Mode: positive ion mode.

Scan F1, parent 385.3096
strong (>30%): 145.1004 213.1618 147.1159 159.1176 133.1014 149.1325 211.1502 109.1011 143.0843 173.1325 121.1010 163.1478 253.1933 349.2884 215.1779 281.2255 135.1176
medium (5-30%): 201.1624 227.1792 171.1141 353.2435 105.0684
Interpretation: The ion is C26H41O2+. Likely class: Steroids and steroid derivatives. RT = 6.9 min

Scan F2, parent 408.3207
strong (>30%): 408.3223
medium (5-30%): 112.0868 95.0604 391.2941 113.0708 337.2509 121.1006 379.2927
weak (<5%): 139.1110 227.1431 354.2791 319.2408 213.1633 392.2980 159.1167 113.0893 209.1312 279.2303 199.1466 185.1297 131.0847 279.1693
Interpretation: Fragment formulas: 391.2941 C23H39N2O3+, 112.0868 C5H10N3+, 95.0604 C5H7N2+. Ion C23H42N3O3+, likely [M+H]+ of C23H41N3O3; structure open. RT = 5.5 min

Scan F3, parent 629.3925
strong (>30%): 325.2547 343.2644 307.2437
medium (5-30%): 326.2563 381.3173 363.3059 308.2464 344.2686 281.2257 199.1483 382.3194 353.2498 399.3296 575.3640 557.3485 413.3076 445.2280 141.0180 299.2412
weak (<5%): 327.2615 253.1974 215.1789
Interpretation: Not annotated. RT = 6.7 min

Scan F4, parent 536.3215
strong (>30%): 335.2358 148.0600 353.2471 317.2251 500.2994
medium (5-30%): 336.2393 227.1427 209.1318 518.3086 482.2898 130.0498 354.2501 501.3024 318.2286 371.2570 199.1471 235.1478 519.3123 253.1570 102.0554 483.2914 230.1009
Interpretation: Main product ions: 353.2471 C24H33O2+, 148.0600 C5H10NO4+. Level 3: related to the [M+H]+ ion of Glu-CA, CC(CCC(=O)NC(CCC(=O)O)C(=O)O)C1CCC2C3C(O)CC4CC(O)CCC4(C)C3CC(O)C12C, with -H2 (-2.0157 Da). Formula C29H45NO8, [M+H]+. The scaffold is a hypothesis. RT = 5.8 min

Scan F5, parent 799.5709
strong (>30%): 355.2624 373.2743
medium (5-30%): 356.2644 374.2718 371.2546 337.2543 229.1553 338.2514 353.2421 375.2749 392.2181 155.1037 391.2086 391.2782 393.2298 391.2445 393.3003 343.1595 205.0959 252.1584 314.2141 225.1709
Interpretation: The ion is C48H79O9+. Another ion of the same compound would help confirm this. RT = 6.1 min

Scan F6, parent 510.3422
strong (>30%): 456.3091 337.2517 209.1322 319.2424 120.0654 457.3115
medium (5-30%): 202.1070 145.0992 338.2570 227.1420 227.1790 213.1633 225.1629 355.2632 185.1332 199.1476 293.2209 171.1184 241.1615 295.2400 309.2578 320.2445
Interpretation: C28H47NO7, [M+H]+: Thr-CA or an isomer (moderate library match). CC(O)C(NC(=O)CCC(C)C1CCC2C3C(O)CC4CC(O)CCC4(C)C3CC(O)C12C)C(=O)O. RT = 6.4 min

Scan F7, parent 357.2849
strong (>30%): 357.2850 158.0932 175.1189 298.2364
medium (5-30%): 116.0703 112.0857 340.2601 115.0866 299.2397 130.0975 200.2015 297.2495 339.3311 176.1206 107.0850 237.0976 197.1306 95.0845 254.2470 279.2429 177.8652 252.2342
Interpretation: Main product ions: 298.2364 C17H32NO3+, 175.1189 C6H15N4O2+. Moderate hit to Arg-C12:0, CCCCCCCCCCCC(=O)NC(CCCN=C(N)N)C(=O)O; C18H36N4O3 as [M+H]+. The formula is firmer than the structure. Branching and double-bond position are not determined by this spectrum. Class: Organic acids and derivatives > Carboxylic acids and derivatives. RT = 6.9 min

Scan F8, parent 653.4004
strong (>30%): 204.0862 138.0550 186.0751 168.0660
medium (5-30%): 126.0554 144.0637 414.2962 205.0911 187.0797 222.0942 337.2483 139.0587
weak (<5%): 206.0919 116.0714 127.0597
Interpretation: Ion C34H57N2O10+, likely [M+H]+ of C34H56N2O10; structure open. Likely class: Steroids and steroid derivatives. RT = 5.6 min.
Chance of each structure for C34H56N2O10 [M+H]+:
- CC(=O)NC1C(OC2CC3CC(O)CCC3(C)C3CCC4(C)C(C(C)CCC(=O)NCC(=O)O)CCC4C23)OC(CO)C(O)C1O 0.30
- CC(=O)NC1C(OC2CCC3(C)C(C2)CC(O)C2C3CCC3(C)C(C(C)CCC(=O)NCC(=O)O)CCC23)OC(CO)C(O)C1O 0.20
- not listed 0.50

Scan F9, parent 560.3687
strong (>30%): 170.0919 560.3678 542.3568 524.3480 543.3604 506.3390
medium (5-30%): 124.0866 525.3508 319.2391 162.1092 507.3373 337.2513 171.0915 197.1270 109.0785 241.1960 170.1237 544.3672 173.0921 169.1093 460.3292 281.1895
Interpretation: Fragment formulas: 542.3568 C31H48N3O5+, 524.3480 C31H46N3O4+, 506.3390 C31H44N3O3+, 170.0919 C7H12N3O2+. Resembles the [M+H]+ spectrum of His-CA (CC(CCC(=O)NC(Cc1c[nH]cn1)C(=O)O)C1CCC2C3C(O)CC4CC(O)CCC4(C)C3CC(O)C12C, m/z 546.3538); the precursor differs by +CH2. Likely C31H49N3O6, observed as [M+H]+. The link is tentative. RT = 5.7 min

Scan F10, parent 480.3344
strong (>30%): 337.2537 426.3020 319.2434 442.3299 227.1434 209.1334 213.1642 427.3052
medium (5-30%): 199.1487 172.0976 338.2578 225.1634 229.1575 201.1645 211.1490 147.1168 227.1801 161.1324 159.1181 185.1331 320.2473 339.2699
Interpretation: C27H45NO6, seen as [M+H]+. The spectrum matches Ala-CA, CC(NC(=O)CCC(C)C1CCC2C3C(O)CC4CC(O)CCC4(C)C3CC(O)C12C)C(=O)O (MSI level 2). RT = 6.7 min

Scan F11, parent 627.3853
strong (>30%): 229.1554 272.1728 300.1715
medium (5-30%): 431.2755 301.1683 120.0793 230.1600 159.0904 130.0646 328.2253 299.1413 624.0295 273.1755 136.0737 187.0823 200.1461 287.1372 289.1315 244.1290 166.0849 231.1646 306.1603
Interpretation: Main product ions: 301.1683 C21H21N2+, 229.1554 C11H21N2O3+, 159.0904 C10H11N2+, 130.0646 C9H8N+. Ion C33H51N6O6+, likely [M+H]+ of C33H50N6O6; structure open. Likely class: Polypeptides. RT = 5.6 min

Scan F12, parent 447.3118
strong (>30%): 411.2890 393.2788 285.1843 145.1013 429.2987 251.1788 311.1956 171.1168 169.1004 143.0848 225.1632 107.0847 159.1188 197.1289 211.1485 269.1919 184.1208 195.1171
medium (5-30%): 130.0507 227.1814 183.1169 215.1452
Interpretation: The ion is C27H43O5+. Likely class: Steroids and steroid derivatives. RT = 6.7 min

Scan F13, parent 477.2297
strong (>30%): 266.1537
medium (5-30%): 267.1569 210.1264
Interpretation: [M+H]+, C29H33ClN2O2, CN(C)C(=O)C(CCN1CCC(O)(c2ccc(Cl)cc2)CC1)(c1ccccc1)c1ccccc1, Loperamide [level 2]. (Benzenoids / Benzene and substituted derivatives). RT = 6.9 min

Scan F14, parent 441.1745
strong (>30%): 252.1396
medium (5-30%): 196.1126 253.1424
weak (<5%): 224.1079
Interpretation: No annotation. RT = 6.7 min

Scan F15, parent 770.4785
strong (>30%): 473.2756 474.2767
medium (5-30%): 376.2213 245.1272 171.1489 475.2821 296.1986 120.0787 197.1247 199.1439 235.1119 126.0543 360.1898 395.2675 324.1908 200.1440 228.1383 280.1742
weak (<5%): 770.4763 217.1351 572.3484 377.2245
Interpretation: Fragments: 245.1272 C14H17N2O2+, 199.1439 C10H19N2O2+, 197.1247 C5H17N4O4+, 171.1489 C9H19N2O+. Ion C40H64N7O8+, likely [M+H]+ of C40H63N7O8; structure open. Likely class: Polypeptides. RT = 5.5 min.
Chance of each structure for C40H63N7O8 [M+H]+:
- CC(C)CC(NC(=O)C(Cc1ccccc1)NC(=O)C1CCCN1C(=O)C1CCCN1C(=O)C(NC(=O)C(NC(=O)C(N)C(C)C)C(C)C)C(C)C)C(=O)O (in silico) 0.15
- not listed 0.85

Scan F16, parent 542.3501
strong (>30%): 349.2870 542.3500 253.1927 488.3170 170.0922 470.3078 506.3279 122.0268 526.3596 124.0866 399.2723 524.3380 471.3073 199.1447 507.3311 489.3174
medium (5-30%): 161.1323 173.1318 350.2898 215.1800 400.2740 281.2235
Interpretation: Ion C29H52NO6S+, likely [M+H]+ of C29H51NO6S; structure open. Likely class: Steroids and steroid derivatives. RT = 6.3 min

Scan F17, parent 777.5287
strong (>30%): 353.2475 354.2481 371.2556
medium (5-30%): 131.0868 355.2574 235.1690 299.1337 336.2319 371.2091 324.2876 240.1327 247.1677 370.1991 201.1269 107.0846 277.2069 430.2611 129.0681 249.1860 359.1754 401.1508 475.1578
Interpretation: No confident match or formula. RT = 7.0 min

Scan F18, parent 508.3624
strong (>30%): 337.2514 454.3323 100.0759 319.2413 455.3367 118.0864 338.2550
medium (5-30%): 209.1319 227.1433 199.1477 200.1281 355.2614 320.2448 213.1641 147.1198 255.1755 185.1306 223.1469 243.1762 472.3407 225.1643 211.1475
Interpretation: Assigned ions: 454.3323 C29H44NO3+, 227.1433 C16H19O+, 209.1319 C16H17+, 200.1281 C10H18NO3+, 199.1477 C15H19+, 118.0864 C5H12NO2+. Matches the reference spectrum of Val-CA. Formula C29H49NO6, ion [M+H]+, structure CC(C)C(NC(=O)CCC(C)C1CCC2C3C(O)CC4CC(O)CCC4(C)C3CC(O)C12C)C(=O)O. RT = 7.2 min

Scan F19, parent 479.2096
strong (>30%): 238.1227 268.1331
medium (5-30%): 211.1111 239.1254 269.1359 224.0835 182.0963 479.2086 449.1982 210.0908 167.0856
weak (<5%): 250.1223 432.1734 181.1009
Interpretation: Fragment formulas: 268.1331 C17H18NO2+, 238.1227 C16H16NO+, 224.0835 C12H15ClNO+, 211.1111 C15H15O+. Ion C28H32ClN2O3+, likely [M+H]+ of C28H31ClN2O3; structure open. Likely class: Benzene and substituted derivatives. RT = 5.8 min

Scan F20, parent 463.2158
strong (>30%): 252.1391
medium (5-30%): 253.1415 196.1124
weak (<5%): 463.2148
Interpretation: desmethyl loperamide, CNC(=O)C(CCN1CCC(O)(c2ccc(Cl)cc2)CC1)(c1ccccc1)c1ccccc1; C28H31ClN2O2, [M+H]+. No standard was run. Likely class: Benzene and substituted derivatives. RT = 6.4 min.
Chance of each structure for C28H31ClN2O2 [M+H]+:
- desmethyl loperamide, CNC(=O)C(CCN1CCC(O)(c2ccc(Cl)cc2)CC1)(c1ccccc1)c1ccccc1 0.99
- not listed 0.01

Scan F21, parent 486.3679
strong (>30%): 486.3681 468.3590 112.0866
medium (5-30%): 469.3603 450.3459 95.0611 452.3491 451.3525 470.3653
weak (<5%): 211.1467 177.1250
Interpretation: Fragments: 468.3590 C29H46N3O2+, 450.3459 C29H44N3O+, 112.0866 C5H10N3+, 95.0611 C5H7N2+. Ion C29H48N3O3+, likely [M+H]+ of C29H47N3O3; structure open. Likely class: Steroids and steroid derivatives. RT = 6.4 min.
Chance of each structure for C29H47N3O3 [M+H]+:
- CC(CCC(=O)NCCc1cnc[nH]1)C1CCC2C3CC(O)C4CC(O)CCC4(C)C3CCC12C (in silico) 0.10
- not listed 0.90

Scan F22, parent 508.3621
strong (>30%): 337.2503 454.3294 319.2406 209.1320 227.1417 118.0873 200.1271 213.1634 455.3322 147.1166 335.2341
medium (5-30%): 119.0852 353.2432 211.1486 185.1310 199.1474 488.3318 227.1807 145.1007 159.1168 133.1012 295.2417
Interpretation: Fragments: 454.3294 C29H44NO3+, 227.1417 C16H19O+, 213.1634 C16H21+, 209.1320 C16H17+, 200.1271 C10H18NO3+, 147.1166 C11H15+. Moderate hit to Val-CA, CC(C)C(NC(=O)CCC(C)C1CCC2C3C(O)CC4CC(O)CCC4(C)C3CC(O)C12C)C(=O)O; C29H49NO6 as [M+H]+. The formula is firmer than the structure. RT = 6.2 min

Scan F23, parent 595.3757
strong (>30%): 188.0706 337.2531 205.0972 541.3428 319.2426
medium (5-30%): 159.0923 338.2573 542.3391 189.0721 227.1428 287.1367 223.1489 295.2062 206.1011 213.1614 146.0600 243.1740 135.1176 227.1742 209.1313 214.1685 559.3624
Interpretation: Peaks explained: 337.2531 C24H33O+, 188.0706 C11H10NO2+. [M+H]+, C35H50N2O6, CC(CCC(=O)NC(Cc1c[nH]c2ccccc12)C(=O)O)C1CCC2C3C(O)CC4CC(O)CCC4(C)C3CC(O)C12C, Trp-CA [level 2]. RT = 6.7 min

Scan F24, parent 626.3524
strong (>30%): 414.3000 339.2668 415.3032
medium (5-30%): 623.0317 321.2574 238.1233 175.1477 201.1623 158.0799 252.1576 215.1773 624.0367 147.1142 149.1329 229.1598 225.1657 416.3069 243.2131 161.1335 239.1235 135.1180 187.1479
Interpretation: Peaks explained: 414.3000 C26H40NO3+, 339.2668 C24H35O+, 321.2574 C24H33+. Ion C32H52NO11+, likely [M+H]+ of C32H51NO11; structure open. Likely class: Steroids and steroid derivatives. RT = 5.9 min.
Chance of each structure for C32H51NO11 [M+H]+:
- Glycochenodeoxycholic acid 3-glucuronide, CC(CCC(=O)NCC(=O)O)C1CCC2C3C(O)CC4CC(OC5OC(C(=O)O)C(O)C(O)C5O)CCC4(C)C3CCC12C 0.23
- CC(CCC(=O)NCC(=O)O)C1CCC2C3CCC4CC(OC5OC(C(=O)O)C(O)C(O)C5O)CCC4(C)C3CC(O)C12C (in silico) 0.13
- not listed 0.64

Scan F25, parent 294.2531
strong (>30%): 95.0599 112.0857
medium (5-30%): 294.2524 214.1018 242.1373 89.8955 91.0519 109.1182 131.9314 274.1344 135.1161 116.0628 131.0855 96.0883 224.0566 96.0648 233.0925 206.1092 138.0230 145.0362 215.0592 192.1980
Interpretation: Fragments: 135.1161 C10H15+, 112.0857 C5H10N3+, 95.0599 C5H7N2+. Ion C17H32N3O+, likely [M+H]+ of C17H31N3O; structure open. RT = 7.0 min.
Chance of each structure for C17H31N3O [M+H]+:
- histamine-C12:0, CCCCCCCCCCCC(=O)NCCc1ncc[nH]1 0.10
- not listed 0.90

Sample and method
The study covers: Homo sapiens, Rattus norvegicus
Instrument: maXis
Preparation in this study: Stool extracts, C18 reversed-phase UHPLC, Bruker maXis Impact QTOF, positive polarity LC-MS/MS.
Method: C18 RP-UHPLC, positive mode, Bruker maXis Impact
Material: stool
Data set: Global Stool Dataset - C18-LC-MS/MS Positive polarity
Keywords: Stool
Repository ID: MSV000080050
